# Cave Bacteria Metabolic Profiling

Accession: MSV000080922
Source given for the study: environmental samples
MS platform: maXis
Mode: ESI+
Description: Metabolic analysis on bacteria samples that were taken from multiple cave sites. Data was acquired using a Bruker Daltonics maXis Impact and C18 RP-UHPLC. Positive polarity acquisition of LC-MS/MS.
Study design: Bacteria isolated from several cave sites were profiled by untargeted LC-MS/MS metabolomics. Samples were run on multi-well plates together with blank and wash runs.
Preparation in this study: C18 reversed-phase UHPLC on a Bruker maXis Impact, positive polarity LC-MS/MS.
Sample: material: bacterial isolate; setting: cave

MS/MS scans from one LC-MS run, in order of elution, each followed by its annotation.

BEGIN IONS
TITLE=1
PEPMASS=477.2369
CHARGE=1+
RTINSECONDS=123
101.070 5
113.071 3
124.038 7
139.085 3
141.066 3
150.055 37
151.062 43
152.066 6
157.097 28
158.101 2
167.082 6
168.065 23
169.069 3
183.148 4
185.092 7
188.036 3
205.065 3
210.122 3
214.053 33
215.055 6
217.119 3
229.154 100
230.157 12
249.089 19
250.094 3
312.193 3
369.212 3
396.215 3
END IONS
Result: Likely formula C20H36N4O7S ([M+H]+, ion C20H37N4O7S+). Likely class: Polypeptides.
Annotated peaks: 229.154 C11H21N2O3+; 214.053 C9H12NO3S+; 185.092 C8H13N2O3+; 168.065 C8H10NO3+; 167.082 C8H11N2O2+; 157.097 C7H13N2O2+; 151.062 C6H7N4O+; 150.055 C8H8NO2+; 124.038 C6H6NO2+; 101.070 C4H9N2O+
Ranked candidates for C20H36N4O7S [M+H]+: CCC(C)C(NC(=O)C1CCCN1C(=O)C(CCS(C)=O)NC(=O)C(N)C(C)O)C(=O)O (in silico), p=0.08; CC(C)CC(NC(=O)C1CCCN1C(=O)C(CCS(C)=O)NC(=O)C(N)C(C)O)C(=O)O (in silico), p=0.03; not listed, p=0.89

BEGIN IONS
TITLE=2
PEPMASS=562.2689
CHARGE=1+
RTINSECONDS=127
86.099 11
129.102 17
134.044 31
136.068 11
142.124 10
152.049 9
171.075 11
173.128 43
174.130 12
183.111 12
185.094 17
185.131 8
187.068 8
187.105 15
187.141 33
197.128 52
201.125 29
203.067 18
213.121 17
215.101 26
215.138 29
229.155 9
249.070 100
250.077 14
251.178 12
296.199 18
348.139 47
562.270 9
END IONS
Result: Likely formula C23H39N5O11 ([M+H]+, ion C23H40N5O11+).
Annotated peaks: 562.270 C23H40N5O11+ (precursor); 250.077 C6H12N5O6+; 229.155 C11H21N2O3+; 215.138 C10H19N2O3+; 215.101 C9H15N2O4+; 203.067 C7H11N2O5+; 197.128 C10H17N2O2+; 173.128 C8H17N2O2+; 171.075 C7H11N2O3+; 152.049 C11H6N+; 142.124 C8H16NO+; 129.102 C6H13N2O+

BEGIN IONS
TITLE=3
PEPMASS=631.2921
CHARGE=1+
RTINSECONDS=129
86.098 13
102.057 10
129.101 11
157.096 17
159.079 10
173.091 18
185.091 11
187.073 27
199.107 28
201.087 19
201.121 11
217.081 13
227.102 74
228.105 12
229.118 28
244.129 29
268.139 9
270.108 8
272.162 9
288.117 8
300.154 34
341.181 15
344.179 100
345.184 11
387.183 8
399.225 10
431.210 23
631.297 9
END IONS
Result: Likely formula C26H42N6O12 ([M+H]+, ion C26H43N6O12+). Likely class: Polypeptides.
Annotated peaks: 631.297 C26H43N6O12+ (precursor); 270.108 C11H16N3O5+; 244.129 C10H18N3O4+; 199.107 C9H15N2O3+; 185.091 C8H13N2O3+; 157.096 C7H13N2O2+; 86.098 C5H12N+

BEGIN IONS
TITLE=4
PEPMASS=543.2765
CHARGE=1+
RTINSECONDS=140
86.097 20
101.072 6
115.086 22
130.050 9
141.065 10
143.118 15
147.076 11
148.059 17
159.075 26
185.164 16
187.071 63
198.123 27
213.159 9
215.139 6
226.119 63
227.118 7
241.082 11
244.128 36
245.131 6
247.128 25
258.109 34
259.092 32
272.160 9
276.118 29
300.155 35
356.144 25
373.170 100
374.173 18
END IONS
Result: Likely formula C23H38N6O9 ([M+H]+, ion C23H39N6O9+).
Annotated peaks: 258.109 C10H16N3O5+; 227.118 C14H15N2O+; 226.119 C10H16N3O3+; 215.139 C10H19N2O3+; 213.159 C11H21N2O2+; 198.123 C9H16N3O2+; 185.164 C10H21N2O+; 148.059 C5H10NO4+; 147.076 C5H11N2O3+; 143.118 C7H15N2O+; 130.050 C5H8NO3+; 115.086 C5H11N2O+; 101.072 C4H9N2O+; 86.097 C5H12N+

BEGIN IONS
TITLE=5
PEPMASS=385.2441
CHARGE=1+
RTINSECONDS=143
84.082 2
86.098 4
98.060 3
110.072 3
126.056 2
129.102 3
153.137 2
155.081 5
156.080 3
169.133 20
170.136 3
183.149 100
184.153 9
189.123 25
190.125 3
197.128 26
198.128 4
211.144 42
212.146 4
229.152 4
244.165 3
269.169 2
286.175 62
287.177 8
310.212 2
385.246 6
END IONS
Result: Likely formula C18H32N4O5 ([M+H]+, ion C18H33N4O5+). Likely class: Polypeptides.
Annotated peaks: 385.246 C18H33N4O5+ (precursor); 286.175 C13H24N3O4+ (C5H9NO lost); 211.144 C11H19N2O2+; 198.128 C14H16N+; 197.128 C10H17N2O2+; 189.123 C8H17N2O3+; 183.149 C10H19N2O+; 169.133 C9H17N2O+; 155.081 C7H11N2O2+
Ranked candidates for C18H32N4O5 [M+H]+: CC(C)CC(NC(=O)C1CCCN1C(=O)C(N)C(C)C)C(=O)NCC(=O)O (in silico), p=0.17; CCC(C)C(NC(=O)C1CCCN1C(=O)C(N)C(C)C)C(=O)NCC(=O)O (in silico), p=0.05; not listed, p=0.78

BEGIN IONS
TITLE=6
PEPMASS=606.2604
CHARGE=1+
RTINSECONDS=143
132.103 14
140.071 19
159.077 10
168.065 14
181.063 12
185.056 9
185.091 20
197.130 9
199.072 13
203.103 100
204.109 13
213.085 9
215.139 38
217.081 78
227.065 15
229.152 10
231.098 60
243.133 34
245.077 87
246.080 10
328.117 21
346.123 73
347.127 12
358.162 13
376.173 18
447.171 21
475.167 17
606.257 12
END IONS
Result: Likely formula C24H39N5O13 ([M+H]+, ion C24H40N5O13+). Likely class: Carboxylic acids and derivatives.
Annotated peaks: 606.257 C24H40N5O13+ (precursor); 447.171 C17H27N4O10+; 358.162 C15H24N3O7+; 245.077 C9H13N2O6+; 243.133 C11H19N2O4+; 231.098 C9H15N2O5+; 229.152 C11H21N2O3+; 217.081 C8H13N2O5+; 215.139 C10H19N2O3+; 203.103 C8H15N2O4+; 199.072 C8H11N2O4+; 197.130 C10H17N2O2+; 185.091 C8H13N2O3+; 185.056 C7H9N2O4+; 168.065 C8H10NO3+; 159.077 C6H11N2O3+; 140.071 C7H10NO2+; 132.103 C6H14NO2+
Ranked candidates for C24H39N5O13 [M+H]+: CCC(C)C(NC(=O)C(CCC(=O)O)NC(=O)C(CC(=O)O)NC(=O)C(CCC(=O)O)NC(=O)C(N)C(C)O)C(=O)O (in silico), p=0.06; CC(C)CC(NC(=O)C(CCC(=O)O)NC(=O)C(CC(=O)O)NC(=O)C(CCC(=O)O)NC(=O)C(N)C(C)O)C(=O)O (in silico), p=0.04; not listed, p=0.90

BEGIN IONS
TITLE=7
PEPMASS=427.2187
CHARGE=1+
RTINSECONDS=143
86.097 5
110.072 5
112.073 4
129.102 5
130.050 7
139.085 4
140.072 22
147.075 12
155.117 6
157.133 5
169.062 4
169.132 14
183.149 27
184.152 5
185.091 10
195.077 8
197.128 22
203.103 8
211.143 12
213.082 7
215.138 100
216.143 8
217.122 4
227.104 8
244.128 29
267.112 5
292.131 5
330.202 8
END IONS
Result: Composition C19H31N4O7+; not identified further.
Annotated peaks: 330.202 C15H28N3O5+ (C4H3NO2 lost); 292.131 C14H18N3O4+; 244.128 C10H18N3O4+; 227.104 C10H15N2O4+; 217.122 C14H17O2+; 215.138 C10H19N2O3+; 213.082 C4H13N4O6+; 211.143 C11H19N2O2+; 203.103 C8H15N2O4+; 197.128 C10H17N2O2+; 195.077 C9H11N2O3+; 185.091 C8H13N2O3+; 183.149 C10H19N2O+; 169.132 C9H17N2O+; 169.062 C7H9N2O3+; 157.133 C8H17N2O+; 155.117 C8H15N2O+; 147.075 C5H11N2O3+; 140.072 C7H10NO2+; 139.085 C7H11N2O+; 130.050 C5H8NO3+; 129.102 C6H13N2O+; 110.072 C5H8N3+; 86.097 C5H12N+
Ranked candidates for C19H32N4O8 [M+H-H2O]+: CC(C)C(NC(=O)C1CCCN1C(=O)C(NC(=O)C(N)CCC(=O)O)C(C)O)C(=O)O (in silico), p=0.17; not listed, p=0.83

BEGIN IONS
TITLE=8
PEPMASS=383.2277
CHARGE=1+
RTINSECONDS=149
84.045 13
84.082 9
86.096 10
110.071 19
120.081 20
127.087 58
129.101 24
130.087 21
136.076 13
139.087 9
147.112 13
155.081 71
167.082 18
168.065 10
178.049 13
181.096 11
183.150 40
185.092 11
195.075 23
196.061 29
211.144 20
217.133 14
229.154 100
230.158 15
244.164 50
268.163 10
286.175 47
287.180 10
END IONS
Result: Likely formula C18H30N4O5 ([M+H]+, ion C18H31N4O5+). Likely class: Polypeptides.
Annotated peaks: 286.175 C13H24N3O4+ (C5H7NO lost); 244.164 C11H22N3O3+; 229.154 C11H21N2O3+; 217.133 C13H17N2O+; 211.144 C11H19N2O2+; 196.061 C9H10NO4+; 195.075 C9H11N2O3+; 185.092 C8H13N2O3+; 183.150 C10H19N2O+; 181.096 C9H13N2O2+; 178.049 C9H8NO3+; 168.065 C8H10NO3+; 167.082 C8H11N2O2+; 155.081 C7H11N2O2+; 147.112 C6H15N2O2+; 139.087 C7H11N2O+; 136.076 C8H10NO+; 130.087 C6H12NO2+; 129.101 C6H13N2O+; 127.087 C6H11N2O+; 120.081 C8H10N+; 110.071 C5H8N3+; 86.096 C5H12N+; 84.082 C5H10N+; 84.045 C4H6NO+

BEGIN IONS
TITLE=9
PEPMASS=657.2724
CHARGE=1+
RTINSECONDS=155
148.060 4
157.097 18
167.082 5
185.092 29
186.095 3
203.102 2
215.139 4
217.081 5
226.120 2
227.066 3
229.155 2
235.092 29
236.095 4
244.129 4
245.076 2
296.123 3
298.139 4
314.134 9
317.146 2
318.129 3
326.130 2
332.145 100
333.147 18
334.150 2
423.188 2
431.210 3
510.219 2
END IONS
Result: Composition C27H41N6O13+; not identified further. Likely class: Peptidomimetics.
Annotated peaks: 185.092 C8H13N2O3+; 167.082 C8H11N2O2+; 157.097 C7H13N2O2+; 148.060 C5H10NO4+

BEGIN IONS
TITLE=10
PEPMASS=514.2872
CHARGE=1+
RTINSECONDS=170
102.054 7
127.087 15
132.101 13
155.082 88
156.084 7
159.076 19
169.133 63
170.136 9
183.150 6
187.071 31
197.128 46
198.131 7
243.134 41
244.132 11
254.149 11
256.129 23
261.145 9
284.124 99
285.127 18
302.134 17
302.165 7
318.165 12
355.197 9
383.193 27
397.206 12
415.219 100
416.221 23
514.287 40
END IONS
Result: Likely formula C23H39N5O8 ([M+H]+, ion C23H40N5O8+).
Annotated peaks: 514.287 C23H40N5O8+ (precursor); 415.219 C18H31N4O7+ (C5H9NO lost); 397.206 C18H29N4O6+; 355.197 C16H27N4O5+; 302.165 C8H24N5O7+; 284.124 C12H18N3O5+; 261.145 C11H21N2O5+; 256.129 C11H18N3O4+; 243.134 C11H19N2O4+; 197.128 C10H17N2O2+; 187.071 C7H11N2O4+; 183.150 C10H19N2O+; 169.133 C9H17N2O+; 159.076 C6H11N2O3+; 155.082 C7H11N2O2+; 132.101 C6H14NO2+; 127.087 C6H11N2O+; 102.054 C4H8NO2+

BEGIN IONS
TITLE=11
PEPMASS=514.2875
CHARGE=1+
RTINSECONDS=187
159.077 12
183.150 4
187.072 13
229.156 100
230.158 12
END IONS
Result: Composition C23H40N5O8+; not identified further.
Annotated peaks: 187.072 C7H11N2O4+; 183.150 C10H19N2O+; 159.077 C6H11N2O3+

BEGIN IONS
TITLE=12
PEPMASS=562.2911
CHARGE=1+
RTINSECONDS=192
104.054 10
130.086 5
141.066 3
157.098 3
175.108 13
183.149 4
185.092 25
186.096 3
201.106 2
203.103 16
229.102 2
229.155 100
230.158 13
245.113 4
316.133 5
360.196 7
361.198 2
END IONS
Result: Likely formula C24H43N5O8S ([M+H]+, ion C24H44N5O8S+).
Annotated peaks: 316.133 C13H22N3O4S+; 229.155 C11H21N2O3+; 203.103 C8H15N2O4+; 185.092 C8H13N2O3+; 175.108 C7H15N2O3+; 130.086 C6H12NO2+; 104.054 C4H10NS+

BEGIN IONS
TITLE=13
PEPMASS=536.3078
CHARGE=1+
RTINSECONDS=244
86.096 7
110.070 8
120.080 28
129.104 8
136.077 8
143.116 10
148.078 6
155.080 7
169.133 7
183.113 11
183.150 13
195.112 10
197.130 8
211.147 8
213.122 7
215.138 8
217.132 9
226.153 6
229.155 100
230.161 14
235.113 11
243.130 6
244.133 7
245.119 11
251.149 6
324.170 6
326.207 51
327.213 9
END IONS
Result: Composition C26H42N5O7+; not identified further.
Annotated peaks: 324.170 C14H22N5O4+; 245.119 C15H17O3+; 244.133 C15H18NO2+; 243.130 C6H19N4O6+; 235.113 C17H15O+; 229.155 C11H21N2O3+; 215.138 C10H19N2O3+; 211.147 C16H19+; 195.112 C10H15N2O2+; 183.150 C10H19N2O+; 183.113 C9H15N2O2+; 169.133 C9H17N2O+; 136.077 C8H10NO+; 129.104 C6H13N2O+; 120.080 C8H10N+; 110.070 C5H8N3+; 86.096 C5H12N+

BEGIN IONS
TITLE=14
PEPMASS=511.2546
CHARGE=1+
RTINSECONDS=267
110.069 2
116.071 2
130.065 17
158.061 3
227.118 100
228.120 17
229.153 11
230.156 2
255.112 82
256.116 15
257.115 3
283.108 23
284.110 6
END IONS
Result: Likely formula C27H34N4O6 ([M+H]+, ion C27H35N4O6+).
Annotated peaks: 283.108 C16H15N2O3+; 255.112 C15H15N2O2+; 229.153 C11H21N2O3+; 227.118 C14H15N2O+; 130.065 C9H8N+

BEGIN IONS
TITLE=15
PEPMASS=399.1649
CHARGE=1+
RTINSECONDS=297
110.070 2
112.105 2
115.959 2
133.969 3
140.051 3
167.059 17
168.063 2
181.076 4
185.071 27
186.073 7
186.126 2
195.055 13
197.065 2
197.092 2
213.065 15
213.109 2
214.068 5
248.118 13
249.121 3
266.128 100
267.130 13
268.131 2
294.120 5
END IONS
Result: Likely formula C20H22N4O5 ([M+H]+, ion C20H23N4O5+).
Annotated peaks: 266.128 C16H16N3O+; 248.118 C16H14N3+; 213.065 C12H9N2O2+; 195.055 C12H7N2O+; 185.071 C11H9N2O+; 181.076 C12H9N2+; 167.059 C11H7N2+
Ranked candidates for C20H22N4O5 [M+H]+: CC(C)C(NC(=O)c1cc2c(cn1)[nH]c1ccccc12)C(=O)NC(CO)C(=O)O (in silico), p=0.20; not listed, p=0.80

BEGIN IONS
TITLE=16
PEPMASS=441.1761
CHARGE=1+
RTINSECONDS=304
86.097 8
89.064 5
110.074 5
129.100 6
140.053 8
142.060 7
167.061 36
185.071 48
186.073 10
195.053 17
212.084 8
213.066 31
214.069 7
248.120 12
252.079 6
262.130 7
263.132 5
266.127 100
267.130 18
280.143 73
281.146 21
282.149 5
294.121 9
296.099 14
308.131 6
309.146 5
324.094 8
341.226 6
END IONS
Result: Likely formula C22H24N4O6 ([M+H]+, ion C22H25N4O6+). Likely class: Carboxylic acids and derivatives.
Annotated peaks: 308.131 C19H18NO3+; 280.143 C17H18N3O+; 263.132 C16H15N4+; 248.120 C16H14N3+; 213.066 C12H9N2O2+; 185.071 C11H9N2O+; 167.061 C11H7N2+; 142.060 C5H8N3O2+; 86.097 C5H12N+
Ranked candidates for C22H24N4O6 [M+H]+: CC(C)C(NC(=O)c1cc2c(cn1)[nH]c1ccccc12)C(=O)NC(CCC(=O)O)C(=O)O (in silico), p=0.22; not listed, p=0.78

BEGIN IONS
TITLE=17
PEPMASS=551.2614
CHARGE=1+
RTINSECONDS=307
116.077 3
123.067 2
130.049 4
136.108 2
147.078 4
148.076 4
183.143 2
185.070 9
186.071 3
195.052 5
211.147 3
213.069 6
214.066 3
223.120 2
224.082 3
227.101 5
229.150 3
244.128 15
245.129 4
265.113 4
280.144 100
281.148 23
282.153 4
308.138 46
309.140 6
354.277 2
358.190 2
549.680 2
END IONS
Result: Likely formula C28H34N6O6 ([M+H]+, ion C28H35N6O6+). Likely class: Carboxylic acids and derivatives.
Annotated peaks: 280.144 C17H18N3O+; 213.069 C17H9+; 195.052 C7H7N4O3+; 185.070 C11H9N2O+

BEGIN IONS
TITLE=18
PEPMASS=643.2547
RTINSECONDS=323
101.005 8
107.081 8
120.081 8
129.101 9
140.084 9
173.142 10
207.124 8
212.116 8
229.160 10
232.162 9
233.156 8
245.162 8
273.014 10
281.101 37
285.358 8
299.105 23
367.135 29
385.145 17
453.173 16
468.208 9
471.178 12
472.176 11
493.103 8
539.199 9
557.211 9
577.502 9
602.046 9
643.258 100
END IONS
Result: No confident match or formula.

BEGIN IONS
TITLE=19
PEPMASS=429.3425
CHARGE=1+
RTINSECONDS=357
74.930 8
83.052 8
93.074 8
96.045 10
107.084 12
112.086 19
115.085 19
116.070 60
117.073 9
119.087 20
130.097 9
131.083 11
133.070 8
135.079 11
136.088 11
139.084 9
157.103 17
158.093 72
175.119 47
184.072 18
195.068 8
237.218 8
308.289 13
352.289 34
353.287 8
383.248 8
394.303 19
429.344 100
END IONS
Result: Composition C22H45N4O4+; not identified further.
Annotated peaks: 429.344 C22H45N4O4+ (precursor); 394.303 C22H40N3O3+ (H2O + NH3 lost); 353.287 C19H37N4O2+ (C3H8O2 lost); 352.289 C21H38NO3+ (CH7N3O lost); 184.072 C7H10N3O3+; 175.119 C6H15N4O2+; 158.093 C6H12N3O2+; 157.103 C12H13+; 136.088 C7H10N3+; 131.083 C5H11N2O2+; 130.097 C5H12N3O+; 119.087 C9H11+; 116.070 C5H10NO2+; 115.085 C5H11N2O+; 112.086 C5H10N3+; 107.084 C8H11+; 96.045 C5H6NO+

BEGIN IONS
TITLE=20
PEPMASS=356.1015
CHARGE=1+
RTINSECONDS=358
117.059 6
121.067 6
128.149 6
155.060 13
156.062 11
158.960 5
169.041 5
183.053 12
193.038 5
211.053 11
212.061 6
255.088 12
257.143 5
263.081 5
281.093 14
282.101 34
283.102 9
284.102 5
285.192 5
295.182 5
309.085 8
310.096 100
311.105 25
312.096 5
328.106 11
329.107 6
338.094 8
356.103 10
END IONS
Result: Likely formula C21H13N3O3 ([M+H]+, ion C21H14N3O3+).
Annotated peaks: 356.103 C21H14N3O3+ (precursor); 338.094 C21H12N3O2+ (H2O lost); 328.106 C20H14N3O2+ (CO lost); 310.096 C20H12N3O+ (CH2O2 lost); 282.101 C19H12N3+ (C2H2O3 lost); 263.081 C16H11N2O2+ (C5H3NO lost); 183.053 C11H7N2O+; 155.060 C10H7N2+
Ranked candidates for C21H13N3O3 [M+H]+: Pityriacitrin B, O=C(O)c1cc2c([nH]c3ccccc32)c(C(=O)c2c[nH]c3ccccc23)n1, p=0.43; O=C(O)c1cc2c([nH]c3ccccc32)c(=O)c(-c2c[nH]c3ccccc23)n1, p=0.10; not listed, p=0.47

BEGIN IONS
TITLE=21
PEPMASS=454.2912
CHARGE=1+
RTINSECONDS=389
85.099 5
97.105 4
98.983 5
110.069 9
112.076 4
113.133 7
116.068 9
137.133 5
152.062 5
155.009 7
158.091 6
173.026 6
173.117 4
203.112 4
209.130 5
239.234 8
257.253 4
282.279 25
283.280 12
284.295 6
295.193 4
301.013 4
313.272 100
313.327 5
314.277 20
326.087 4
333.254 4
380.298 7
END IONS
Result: Lipid: LPE 16:0 (C21H44NO7P, [M+H]+).
Annotated peaks: 313.272 C19H37O3+; 284.295 C18H38NO+; 282.279 C18H36NO+; 239.234 C16H31O+; 209.130 C9H22O3P+; 155.009 C3H8O5P+; 137.133 C10H17+; 113.133 C8H17+; 112.076 C6H10NO+; 98.983 H4O4P+

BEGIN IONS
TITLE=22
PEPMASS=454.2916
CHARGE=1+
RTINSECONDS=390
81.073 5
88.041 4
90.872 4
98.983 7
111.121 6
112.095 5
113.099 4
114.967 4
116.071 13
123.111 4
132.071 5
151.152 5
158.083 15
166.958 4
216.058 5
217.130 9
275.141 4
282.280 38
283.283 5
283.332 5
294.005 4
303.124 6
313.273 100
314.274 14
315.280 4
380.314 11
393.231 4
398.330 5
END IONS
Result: lysophosphatidylethanolamine; LPE 16:0; C21H44NO7P; [M+H]+.
Annotated peaks: 313.273 C19H37O3+; 282.280 C18H36NO+; 158.083 C7H12NO3+; 116.071 C5H10NO2+; 98.983 H4O4P+; 88.041 C3H6NO2+
